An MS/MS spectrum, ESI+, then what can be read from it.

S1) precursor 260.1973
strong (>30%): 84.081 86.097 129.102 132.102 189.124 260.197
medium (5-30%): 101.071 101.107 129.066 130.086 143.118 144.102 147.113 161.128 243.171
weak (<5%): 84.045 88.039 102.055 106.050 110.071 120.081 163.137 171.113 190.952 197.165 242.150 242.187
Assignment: [M+H]+ of C12H25N3O3. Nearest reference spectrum H-Lys-Leu-OH, CC(C)CC(NC(=O)C(N)CCCCN)C(=O)O; the fit is partial, so an isomer is as likely. Alternative with the same formula: isoleucyl-lysine (CCC(C)C(N)C(=O)NC(CCCCN)C(=O)O). (Organic acids and derivatives / Carboxylic acids and derivatives). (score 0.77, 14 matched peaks). Retention 1.2 min.
Peak assignments: 84.045: C4H6NO+ | 84.081: C5H10N+ | 86.097: C5H12N+ | 101.107: C5H13N2+ | 102.055: C4H8NO2+ | 120.081: C8H10N+ | 129.102: C6H13N2O+ | 130.086: C6H12NO2+ | 132.102: C6H14NO2+ | 143.118: C7H15N2O+ | 147.113: C6H15N2O2+ | 197.165: C11H21N2O+ | 242.187: C12H24N3O2+ | 243.171: C12H23N2O3+ | 260.197: C12H26N3O3+ precursor

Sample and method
Organism or sample type: Bacillus subtilis
Acquired on: Q Exactive
Study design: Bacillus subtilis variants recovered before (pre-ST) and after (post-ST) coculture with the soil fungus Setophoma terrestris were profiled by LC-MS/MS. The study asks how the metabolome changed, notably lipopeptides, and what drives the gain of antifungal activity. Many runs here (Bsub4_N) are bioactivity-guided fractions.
Preparation in this study: Cells grown in LB, quenched in cold methanol, sonicated, dried, resuspended in 50% methanol with 1% formic acid. Q Exactive, C18 Kinetex column, water/acetonitrile with formic acid gradient, positive mode data-dependent MS/MS.
Project: Bacillus-Fungus interaction IV
